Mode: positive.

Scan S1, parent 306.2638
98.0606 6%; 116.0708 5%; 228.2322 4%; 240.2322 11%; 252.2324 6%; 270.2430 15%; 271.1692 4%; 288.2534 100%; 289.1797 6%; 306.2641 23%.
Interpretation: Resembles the [M+H]+ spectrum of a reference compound (CCCCCCCCCCCCNC(C=O)C(O)C(O)C(O)CO, m/z 348.2744); the precursor differs by -C2H2O. So [M+H]+ of C16H35NO4. The formula is firmer than the structure. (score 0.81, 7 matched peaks). tR 8.3 min.
Peak assignments: m/z 228.2322 C14H30NO+; m/z 240.2322 C15H30NO+; m/z 252.2324 C16H30NO+; m/z 270.2430 C16H32NO2+; m/z 288.2534 C16H34NO3+; m/z 306.2641 precursor

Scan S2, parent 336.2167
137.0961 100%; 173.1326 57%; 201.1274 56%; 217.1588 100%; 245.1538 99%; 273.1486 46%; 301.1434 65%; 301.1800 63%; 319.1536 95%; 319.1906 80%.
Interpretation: C19H30NO4+; most likely C19H26O4 as [M+NH4]+. No structure assigned. Confidence 0.98. tR 7.8 min.
Peak assignments: m/z 137.0961 C9H13O+; m/z 173.1326 C13H17+; m/z 201.1274 C14H17O+; m/z 217.1588 C15H21O+; m/z 245.1538 C16H21O2+; m/z 273.1486 C17H21O3+; m/z 301.1800 C19H25O3+; m/z 319.1906 C19H27O4+

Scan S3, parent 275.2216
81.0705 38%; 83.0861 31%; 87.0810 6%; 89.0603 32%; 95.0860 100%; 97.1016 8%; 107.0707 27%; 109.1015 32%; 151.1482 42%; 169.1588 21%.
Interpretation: The ion is C15H31O4+. Confidence 1.00. tR 8.1 min.
Peak assignments: m/z 81.0705 C6H9+; m/z 83.0861 C6H11+; m/z 87.0810 C5H11O+; m/z 95.0860 C7H11+; m/z 97.1016 C7H13+; m/z 107.0707 C4H11O3+; m/z 109.1015 C8H13+; m/z 151.1482 C11H19+; m/z 169.1588 C11H21O+

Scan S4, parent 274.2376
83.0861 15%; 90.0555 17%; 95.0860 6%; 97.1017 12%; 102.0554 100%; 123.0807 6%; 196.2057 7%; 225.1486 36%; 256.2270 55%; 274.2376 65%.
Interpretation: C15H32NO3+; most likely C15H31NO3 as [M+H]+. No structure assigned. Confidence 0.95. tR 8.0 min.
Peak assignments: m/z 83.0861 C6H11+; m/z 90.0555 C3H8NO2+; m/z 95.0860 C7H11+; m/z 97.1017 C7H13+; m/z 102.0554 C4H8NO2+; m/z 123.0807 C8H11O+; m/z 196.2057 C13H26N+; m/z 256.2270 C15H30NO2+; m/z 274.2376 precursor

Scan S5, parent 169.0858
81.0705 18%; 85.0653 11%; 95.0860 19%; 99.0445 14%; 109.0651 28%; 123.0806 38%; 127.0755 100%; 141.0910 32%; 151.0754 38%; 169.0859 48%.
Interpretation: The ion is C9H13O3+. Confidence 1.00. tR 3.1 min.
Peak assignments: m/z 81.0705 C6H9+; m/z 85.0653 C5H9O+; m/z 95.0860 C7H11+; m/z 99.0445 C5H7O2+; m/z 109.0651 C7H9O+; m/z 123.0806 C8H11O+; m/z 127.0755 C7H11O2+; m/z 141.0910 C8H13O2+; m/z 151.0754 C9H11O2+; m/z 169.0859 precursor

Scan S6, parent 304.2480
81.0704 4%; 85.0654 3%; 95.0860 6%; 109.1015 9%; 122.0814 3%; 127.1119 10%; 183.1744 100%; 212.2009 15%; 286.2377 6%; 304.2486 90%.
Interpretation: Best ion formula, uncertain: C16H34NO4+. Confidence 0.79. tR 6.5 min.
Candidates for C16H33NO4 [M+H]+, with the chance of each: 0.10 CCCCCCCC(=O)CCCC[N+]([O-])(CCO)CCO (in silico); 0.90 not listed
Peak assignments: m/z 95.0860 C7H11+; m/z 109.1015 C8H13+; m/z 127.1119 C8H15O+; m/z 183.1744 C12H23O+; m/z 212.2009 C13H26NO+; m/z 286.2377 C16H32NO3+; m/z 304.2486 precursor

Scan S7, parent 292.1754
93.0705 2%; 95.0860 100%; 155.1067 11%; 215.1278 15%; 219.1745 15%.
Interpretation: C13H26NO6+; most likely C13H22O6 as [M+NH4]+. No structure assigned. Class: Carboxylic acids and derivatives. Confidence 0.99. tR 7.9 min.
Peak assignments: m/z 95.0860 C7H11+; m/z 155.1067 C9H15O2+; m/z 215.1278 C11H19O4+

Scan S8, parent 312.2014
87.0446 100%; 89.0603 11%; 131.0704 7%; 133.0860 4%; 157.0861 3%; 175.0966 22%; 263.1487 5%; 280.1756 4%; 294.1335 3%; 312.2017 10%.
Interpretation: C13H30NO7+; most likely C13H26O7 as [M+NH4]+. No structure assigned. Class: Organooxygen compounds. Confidence 0.98. tR 3.9 min.
Candidates for C13H26O7 [M+NH4]+, with the chance of each: 0.18 COCCOCCOCCOCCOCCOC(C)=O; 0.07 2-methoxy-1,4,7,10,13,16-hexaoxacyclooctadecane, COC1COCCOCCOCCOCCOCCO1; 0.03 COCCOCCOCCOCCOCCOCC=O; 0.72 not listed
Peak assignments: m/z 87.0446 C4H7O2+; m/z 89.0603 C4H9O2+; m/z 131.0704 C6H11O3+; m/z 133.0860 C6H13O3+; m/z 280.1756 C12H26NO6+; m/z 312.2017 precursor

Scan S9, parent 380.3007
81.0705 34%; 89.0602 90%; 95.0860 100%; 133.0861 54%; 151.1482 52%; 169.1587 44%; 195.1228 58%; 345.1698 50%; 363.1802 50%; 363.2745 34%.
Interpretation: C19H42NO6+; most likely C19H38O6 as [M+NH4]+. No structure assigned. Confidence 0.94. tR 8.4 min.
Peak assignments: m/z 81.0705 C6H9+; m/z 89.0602 C4H9O2+; m/z 95.0860 C7H11+; m/z 133.0861 C6H13O3+; m/z 151.1482 C11H19+; m/z 169.1587 C11H21O+; m/z 195.1228 C8H19O5+; m/z 363.2745 C19H39O6+

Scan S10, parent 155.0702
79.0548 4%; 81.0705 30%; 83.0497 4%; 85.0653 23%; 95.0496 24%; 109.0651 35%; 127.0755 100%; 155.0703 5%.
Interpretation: The ion is C8H11O3+. Confidence 1.00. tR 2.3 min.
Peak assignments: m/z 79.0548 C6H7+; m/z 81.0705 C6H9+; m/z 83.0497 C5H7O+; m/z 85.0653 C5H9O+; m/z 95.0496 C6H7O+; m/z 109.0651 C7H9O+; m/z 127.0755 C7H11O2+; m/z 155.0703 precursor

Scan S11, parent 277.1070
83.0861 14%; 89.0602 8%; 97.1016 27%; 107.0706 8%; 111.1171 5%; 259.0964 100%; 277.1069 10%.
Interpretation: C15H17O5+; most likely C15H16O5 as [M+H]+. No structure assigned. Confidence 0.93. tR 8.5 min.
Peak assignments: m/z 83.0861 C6H11+; m/z 89.0602 C4H9O2+; m/z 97.1016 C7H13+; m/z 107.0706 C4H11O3+; m/z 259.0964 C15H15O4+; m/z 277.1069 precursor

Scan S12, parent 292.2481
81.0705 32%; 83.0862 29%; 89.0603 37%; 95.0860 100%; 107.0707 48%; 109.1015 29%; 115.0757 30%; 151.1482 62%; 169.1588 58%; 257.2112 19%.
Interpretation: C15H34NO4+; most likely C15H30O4 as [M+NH4]+. No structure assigned. Confidence 0.97. tR 8.1 min.
Peak assignments: m/z 81.0705 C6H9+; m/z 83.0862 C6H11+; m/z 95.0860 C7H11+; m/z 107.0707 C4H11O3+; m/z 109.1015 C8H13+; m/z 115.0757 C6H11O2+; m/z 151.1482 C11H19+; m/z 257.2112 C15H29O3+

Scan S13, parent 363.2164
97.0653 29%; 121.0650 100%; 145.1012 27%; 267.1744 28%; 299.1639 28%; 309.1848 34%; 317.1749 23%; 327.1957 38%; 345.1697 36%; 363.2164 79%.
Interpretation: Hydrocortisone, CC12CCC(=O)C=C1CCC1C2C(O)CC2(C)C1CCC2(O)C(=O)CO or a close isomer (C21H30O5, [M+H]+). Class: Steroids and steroid derivatives. Confidence 0.93. tR 6.5 min.
Candidates for C21H30O5 [M+H]+, with the chance of each: 0.42 Hydrocortisone, CC12CCC(=O)C=C1CCC1C2C(O)CC2(C)C1CCC2(O)C(=O)CO; 0.11 CC12CCC(=O)C=C1CCC1C2C(O)CC2(C=O)C(C(O)CO)CCC12; 0.11 CC12CCC(=O)C=C1CCC1(O)C2CCC2(C)C1CCC2(O)C(=O)CO; 0.09 CC12CCC(=O)CC1=CCC1C2C(O)CC2(C)C1CC(O)C2C(=O)CO; 0.08 CC12CCC(=O)C=C1CCC1C2C(O)(O)CC2(C)C(C(=O)CO)CCC12; 0.19 not listed
Peak assignments: m/z 97.0653 C6H9O+; m/z 121.0650 C8H9O+; m/z 145.1012 C11H13+; m/z 267.1744 C19H23O+; m/z 317.1749 C19H25O4+; m/z 327.1957 C21H27O3+; m/z 363.2164 precursor

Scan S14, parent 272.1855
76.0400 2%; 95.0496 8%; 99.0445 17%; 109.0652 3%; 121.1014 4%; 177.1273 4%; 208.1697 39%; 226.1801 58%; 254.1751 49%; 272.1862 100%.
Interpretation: C14H26NO4+; most likely C14H25NO4 as [M+H]+. No structure assigned. Confidence 0.98. tR 3.8 min.
Peak assignments: m/z 76.0400 C2H6NO2+; m/z 95.0496 C6H7O+; m/z 99.0445 C5H7O2+; m/z 109.0652 C7H9O+; m/z 121.1014 C9H13+; m/z 177.1273 C12H17O+; m/z 208.1697 C13H22NO+; m/z 226.1801 C13H24NO2+; m/z 254.1751 C14H24NO3+; m/z 272.1862 precursor

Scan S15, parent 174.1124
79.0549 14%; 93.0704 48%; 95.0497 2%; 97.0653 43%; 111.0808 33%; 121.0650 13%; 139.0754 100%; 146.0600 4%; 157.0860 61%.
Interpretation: C8H16NO3+; most likely C8H12O3 as [M+NH4]+. No structure assigned. Confidence 0.93. tR 2.7 min.
Peak assignments: m/z 79.0549 C6H7+; m/z 93.0704 C7H9+; m/z 97.0653 C6H9O+; m/z 111.0808 C7H11O+; m/z 121.0650 C8H9O+; m/z 139.0754 C8H11O2+; m/z 157.0860 C8H13O3+

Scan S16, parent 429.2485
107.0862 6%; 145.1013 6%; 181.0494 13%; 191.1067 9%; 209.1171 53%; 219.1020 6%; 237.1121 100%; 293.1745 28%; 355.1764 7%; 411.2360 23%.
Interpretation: C22H37O8+; most likely C22H36O8 as [M+H]+. No structure assigned. Confidence 0.90. tR 8.2 min.
Peak assignments: m/z 107.0862 C8H11+; m/z 145.1013 C11H13+; m/z 181.0494 C9H9O4+; m/z 191.1067 C12H15O2+; m/z 209.1171 C12H17O3+; m/z 219.1020 C13H15O3+; m/z 237.1121 C13H17O4+; m/z 355.1764 C18H27O7+

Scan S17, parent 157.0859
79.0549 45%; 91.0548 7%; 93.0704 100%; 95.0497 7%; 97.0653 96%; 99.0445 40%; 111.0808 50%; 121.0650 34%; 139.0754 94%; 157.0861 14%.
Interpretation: The ion is C8H13O3+. Confidence 1.00. tR 2.6 min.
Peak assignments: m/z 79.0549 C6H7+; m/z 91.0548 C7H7+; m/z 93.0704 C7H9+; m/z 95.0497 C6H7O+; m/z 97.0653 C6H9O+; m/z 99.0445 C5H7O2+; m/z 111.0808 C7H11O+; m/z 121.0650 C8H9O+; m/z 139.0754 C8H11O2+; m/z 157.0861 precursor

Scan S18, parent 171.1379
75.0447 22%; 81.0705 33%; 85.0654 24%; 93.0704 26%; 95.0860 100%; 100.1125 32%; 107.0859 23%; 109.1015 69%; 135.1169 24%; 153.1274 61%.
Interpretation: C10H19O2+; most likely C10H18O2 as [M+H]+. No structure assigned. Confidence 0.96. tR 6.6 min.
Candidates for C10H18O2 [M+H]+, with the chance of each: 0.17 3-propan-2-ylheptane-2,6-dione, CC(=O)CCC(C(C)=O)C(C)C; 0.08 delta-Decalactone, CCCCCC1CCCC(=O)O1; 0.04 decane-2,9-dione, CC(=O)CCCCCCC(C)=O; 0.71 not listed
Peak assignments: m/z 75.0447 C3H7O2+; m/z 81.0705 C6H9+; m/z 85.0654 C5H9O+; m/z 93.0704 C7H9+; m/z 95.0860 C7H11+; m/z 107.0859 C8H11+; m/z 109.1015 C8H13+; m/z 135.1169 C10H15+; m/z 153.1274 C10H17O+

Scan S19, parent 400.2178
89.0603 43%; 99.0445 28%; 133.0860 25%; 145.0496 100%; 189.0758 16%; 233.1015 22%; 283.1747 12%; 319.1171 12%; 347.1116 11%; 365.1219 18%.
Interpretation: C16H34NO10+; most likely C16H30O10 as [M+NH4]+. No structure assigned. Confidence 0.93. tR 4.0 min.
Candidates for C16H30O10 [M+NH4]+, with the chance of each: 0.14 O=C(O)CCC(=O)OCCOCCOCCOCCOCCOCCO (in silico); 0.03 O=C(O)CCOCCOCCOCCOCCOCCOCCC(=O)O; 0.83 not listed
Peak assignments: m/z 89.0603 C4H9O2+; m/z 99.0445 C5H7O2+; m/z 133.0860 C6H13O3+; m/z 145.0496 C6H9O4+; m/z 189.0758 C8H13O5+

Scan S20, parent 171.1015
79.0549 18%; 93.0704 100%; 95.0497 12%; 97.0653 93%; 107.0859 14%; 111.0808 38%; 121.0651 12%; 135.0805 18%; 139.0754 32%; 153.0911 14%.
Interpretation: C9H15O3+; most likely C9H14O3 as [M+H]+. No structure assigned. Confidence 0.80. tR 3.5 min.
Peak assignments: m/z 79.0549 C6H7+; m/z 93.0704 C7H9+; m/z 95.0497 C6H7O+; m/z 97.0653 C6H9O+; m/z 107.0859 C8H11+; m/z 111.0808 C7H11O+; m/z 121.0651 C8H9O+; m/z 135.0805 C9H11O+; m/z 139.0754 C8H11O2+; m/z 153.0911 C9H13O2+

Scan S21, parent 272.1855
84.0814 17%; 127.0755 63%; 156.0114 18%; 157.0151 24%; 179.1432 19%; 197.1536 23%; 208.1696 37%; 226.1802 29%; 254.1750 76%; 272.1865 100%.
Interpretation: C14H26NO4+; most likely C14H25NO4 as [M+H]+. No structure assigned. Class: Carboxylic acids and derivatives. Confidence 0.91. tR 4.2 min.
Peak assignments: m/z 84.0814 C5H10N+; m/z 127.0755 C7H11O2+; m/z 179.1432 C12H19O+; m/z 197.1536 C12H21O2+; m/z 208.1696 C13H22NO+; m/z 226.1802 C13H24NO2+; m/z 254.1750 C14H24NO3+; m/z 272.1865 precursor

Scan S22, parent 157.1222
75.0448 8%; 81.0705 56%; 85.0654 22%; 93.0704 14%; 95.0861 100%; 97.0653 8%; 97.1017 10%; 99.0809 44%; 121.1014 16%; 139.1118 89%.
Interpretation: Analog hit: gamma-Decalactone | CCCCCCC1CCC(=O)O1 | [M+H]+ | delta -14.0157 | -CH2. Ion C9H17O2+, neutral C9H16O2. Likely change: one CH2 fewer (demethylated form or lower homolog). The formula is firmer than the structure. tR 5.4 min.
Peak assignments: m/z 81.0705 C6H9+; m/z 85.0654 C5H9O+; m/z 93.0704 C7H9+; m/z 95.0861 C7H11+; m/z 97.0653 C6H9O+; m/z 97.1017 C7H13+; m/z 99.0809 C6H11O+; m/z 121.1014 C9H13+; m/z 139.1118 C9H15O+

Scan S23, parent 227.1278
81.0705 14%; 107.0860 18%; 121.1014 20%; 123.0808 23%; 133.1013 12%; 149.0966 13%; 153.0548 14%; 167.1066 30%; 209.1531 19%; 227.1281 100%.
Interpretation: C12H19O4+; most likely C12H18O4 as [M+H]+. No structure assigned. Confidence 0.91. tR 8.2 min.
Peak assignments: m/z 81.0705 C6H9+; m/z 107.0860 C8H11+; m/z 121.1014 C9H13+; m/z 123.0808 C8H11O+; m/z 133.1013 C10H13+; m/z 149.0966 C10H13O+; m/z 153.0548 C8H9O3+; m/z 167.1066 C10H15O2+; m/z 227.1281 precursor

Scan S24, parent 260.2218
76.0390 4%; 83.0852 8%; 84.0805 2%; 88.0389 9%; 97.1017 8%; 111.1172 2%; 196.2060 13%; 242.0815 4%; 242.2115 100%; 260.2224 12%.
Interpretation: C14H30NO3+; most likely C14H29NO3 as [M+H]+. No structure assigned. Class: Carboxylic acids and derivatives. Confidence 0.99. tR 6.1 min.
Candidates for C14H29NO3 [M+H]+, with the chance of each: 0.21 2-(2-hydroxydodecylamino)acetic acid, CCCCCCCCCCC(O)CNCC(=O)O; 0.79 not listed
Peak assignments: m/z 83.0852 C6H11+; m/z 88.0389 C3H6NO2+; m/z 97.1017 C7H13+; m/z 196.2060 C13H26N+; m/z 242.2115 C14H28NO2+; m/z 260.2224 precursor

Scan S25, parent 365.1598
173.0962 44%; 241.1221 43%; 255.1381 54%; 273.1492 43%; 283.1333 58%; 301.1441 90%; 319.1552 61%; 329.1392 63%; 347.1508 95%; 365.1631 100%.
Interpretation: No confident match or formula. tR 5.0 min.

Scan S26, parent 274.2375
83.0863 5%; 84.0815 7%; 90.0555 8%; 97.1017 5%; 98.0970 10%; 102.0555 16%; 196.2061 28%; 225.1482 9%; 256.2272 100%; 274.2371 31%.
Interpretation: C15H32NO3+; most likely C15H31NO3 as [M+H]+. No structure assigned. Class: Carboxylic acids and derivatives. Confidence 0.97. tR 8.4 min.
Peak assignments: m/z 83.0863 C6H11+; m/z 84.0815 C5H10N+; m/z 90.0555 C3H8NO2+; m/z 97.1017 C7H13+; m/z 98.0970 C6H12N+; m/z 102.0555 C4H8NO2+; m/z 196.2061 C13H26N+; m/z 256.2272 C15H30NO2+; m/z 274.2371 precursor

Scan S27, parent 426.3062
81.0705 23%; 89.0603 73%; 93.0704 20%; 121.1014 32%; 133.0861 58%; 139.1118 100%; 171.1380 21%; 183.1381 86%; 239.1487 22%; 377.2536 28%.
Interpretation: C20H44NO8+; most likely C20H40O8 as [M+NH4]+. No structure assigned. Confidence 0.97. tR 8.2 min.
Candidates for C20H40O8 [M+NH4]+, with the chance of each: 0.13 COC(=O)CCCCCCCCOCCOCCOCCOCCOCCO (in silico); 0.87 not listed
Peak assignments: m/z 81.0705 C6H9+; m/z 89.0603 C4H9O2+; m/z 93.0704 C7H9+; m/z 121.1014 C9H13+; m/z 133.0861 C6H13O3+; m/z 139.1118 C9H15O+; m/z 171.1380 C10H19O2+; m/z 183.1381 C11H19O2+; m/z 239.1487 C10H23O6+; m/z 377.2536 C19H37O7+

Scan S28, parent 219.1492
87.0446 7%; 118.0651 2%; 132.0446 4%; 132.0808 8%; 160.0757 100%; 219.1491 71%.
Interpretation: C13H19N2O+; most likely C13H18N2O as [M+H]+. No structure assigned. Class: Indoles and derivatives. Confidence 0.70. tR 2.2 min.
Candidates, with the chance of each: 0.18 Cinobufotenine, C[N+](C)(C)CCc1c[nH]c2ccc(O)cc12 as [M]+; 0.03 N-despropyl ropinirole, CCCNCCc1cccc2c1CC(=O)N2 as [M+H]+; 0.79 not listed
Peak assignments: m/z 132.0446 C8H6NO+; m/z 132.0808 C9H10N+; m/z 160.0757 C10H10NO+; m/z 219.1491 precursor

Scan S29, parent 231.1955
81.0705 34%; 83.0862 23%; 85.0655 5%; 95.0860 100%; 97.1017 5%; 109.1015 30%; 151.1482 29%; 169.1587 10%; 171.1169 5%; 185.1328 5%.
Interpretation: C13H27O3+; most likely C13H26O3 as [M+H]+. No structure assigned. Confidence 0.94. tR 8.0 min.
Peak assignments: m/z 81.0705 C6H9+; m/z 83.0862 C6H11+; m/z 85.0655 C5H9O+; m/z 95.0860 C7H11+; m/z 97.1017 C7H13+; m/z 109.1015 C8H13+; m/z 151.1482 C11H19+; m/z 169.1587 C11H21O+

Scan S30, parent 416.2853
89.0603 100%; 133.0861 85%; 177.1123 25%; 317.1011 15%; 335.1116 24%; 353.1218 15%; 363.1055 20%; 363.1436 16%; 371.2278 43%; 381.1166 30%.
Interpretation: C18H42NO9+; most likely C18H38O9 as [M+NH4]+. No structure assigned. Class: Organooxygen compounds. Confidence 0.94. tR 3.6 min.
Peak assignments: m/z 89.0603 C4H9O2+; m/z 133.0861 C6H13O3+; m/z 177.1123 C8H17O4+; m/z 371.2278 C16H35O9+

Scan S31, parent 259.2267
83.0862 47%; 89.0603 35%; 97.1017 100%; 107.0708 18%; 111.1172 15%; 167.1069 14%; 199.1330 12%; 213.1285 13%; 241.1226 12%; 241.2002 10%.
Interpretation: C15H31O3+; most likely C15H30O3 as [M+H]+. No structure assigned. Confidence 0.95. tR 8.1 min.
Peak assignments: m/z 83.0862 C6H11+; m/z 97.1017 C7H13+; m/z 107.0708 C4H11O3+; m/z 111.1172 C8H15+

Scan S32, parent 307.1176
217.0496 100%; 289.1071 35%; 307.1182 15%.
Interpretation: C16H19O6+; most likely C16H18O6 as [M+H]+. No structure assigned. Confidence 0.94. tR 6.6 min.
Peak assignments: m/z 217.0496 C12H9O4+; m/z 289.1071 C16H17O5+; m/z 307.1182 precursor

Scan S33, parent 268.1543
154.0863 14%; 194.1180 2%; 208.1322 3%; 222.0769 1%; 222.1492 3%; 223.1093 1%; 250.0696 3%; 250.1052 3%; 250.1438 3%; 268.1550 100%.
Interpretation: The ion is C14H22NO4+. Confidence 0.98. tR 1.6 min.
Peak assignments: m/z 154.0863 C8H12NO2+; m/z 194.1180 C11H16NO2+; m/z 222.1492 C13H20NO2+; m/z 250.1438 C14H20NO3+; m/z 268.1550 precursor

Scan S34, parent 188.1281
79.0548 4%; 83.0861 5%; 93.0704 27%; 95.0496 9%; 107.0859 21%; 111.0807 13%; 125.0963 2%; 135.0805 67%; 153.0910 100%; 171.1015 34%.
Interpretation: C9H18NO3+; most likely C9H14O3 as [M+NH4]+. No structure assigned. Class: Lactones. Confidence 0.96. tR 3.8 min.
Candidates for C9H14O3 [M+NH4]+, with the chance of each: 0.22 5-(4-oxopentyl)oxolan-2-one, CC(=O)CCCC1CCC(=O)O1; 0.04 6-(3-oxobutyl)oxan-2-one, CC(=O)CCC1CCCC(=O)O1; 0.74 not listed
Peak assignments: m/z 79.0548 C6H7+; m/z 83.0861 C6H11+; m/z 93.0704 C7H9+; m/z 95.0496 C6H7O+; m/z 107.0859 C8H11+; m/z 111.0807 C7H11O+; m/z 135.0805 C9H11O+; m/z 153.0910 C9H13O2+; m/z 171.1015 C9H15O3+

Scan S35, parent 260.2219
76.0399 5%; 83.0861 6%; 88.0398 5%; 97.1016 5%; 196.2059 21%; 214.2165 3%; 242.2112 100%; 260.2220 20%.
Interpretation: C14H30NO3+; most likely C14H29NO3 as [M+H]+. No structure assigned. Class: Carboxylic acids and derivatives. Confidence 0.99. tR 5.6 min.
Candidates for C14H29NO3 [M+H]+, with the chance of each: 0.20 2-(2-hydroxydodecylamino)acetic acid, CCCCCCCCCCC(O)CNCC(=O)O; 0.80 not listed
Peak assignments: m/z 76.0399 C2H6NO2+; m/z 83.0861 C6H11+; m/z 88.0398 C3H6NO2+; m/z 97.1016 C7H13+; m/z 196.2059 C13H26N+; m/z 242.2112 C14H28NO2+; m/z 260.2220 precursor

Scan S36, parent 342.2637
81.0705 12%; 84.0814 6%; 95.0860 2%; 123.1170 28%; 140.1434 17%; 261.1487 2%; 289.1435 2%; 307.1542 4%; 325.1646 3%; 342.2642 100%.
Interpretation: The ion is C19H36NO4+. Confidence 1.00. tR 6.3 min.
Peak assignments: m/z 81.0705 C6H9+; m/z 84.0814 C5H10N+; m/z 95.0860 C7H11+; m/z 123.1170 C9H15+; m/z 140.1434 C9H18N+; m/z 342.2642 precursor

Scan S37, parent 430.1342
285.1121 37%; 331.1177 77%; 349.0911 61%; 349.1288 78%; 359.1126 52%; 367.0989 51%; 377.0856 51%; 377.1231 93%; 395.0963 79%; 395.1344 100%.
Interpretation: Unassigned. tR 2.7 min.

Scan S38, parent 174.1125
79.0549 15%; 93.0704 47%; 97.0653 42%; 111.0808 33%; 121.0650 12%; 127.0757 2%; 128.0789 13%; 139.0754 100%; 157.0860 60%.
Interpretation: C8H16NO3+; most likely C8H12O3 as [M+NH4]+. No structure assigned. Confidence 0.93. tR 2.4 min.
Peak assignments: m/z 79.0549 C6H7+; m/z 93.0704 C7H9+; m/z 97.0653 C6H9O+; m/z 111.0808 C7H11O+; m/z 121.0650 C8H9O+; m/z 139.0754 C8H11O2+; m/z 157.0860 C8H13O3+

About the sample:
Source given for the study: environmental samples
Acquired on: Q Exactive
Study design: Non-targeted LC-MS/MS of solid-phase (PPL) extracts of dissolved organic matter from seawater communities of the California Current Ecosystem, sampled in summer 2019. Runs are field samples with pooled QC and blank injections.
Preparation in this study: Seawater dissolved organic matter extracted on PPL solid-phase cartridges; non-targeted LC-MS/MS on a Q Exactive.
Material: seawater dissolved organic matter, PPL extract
Extract: PPL solid-phase extraction
Setting: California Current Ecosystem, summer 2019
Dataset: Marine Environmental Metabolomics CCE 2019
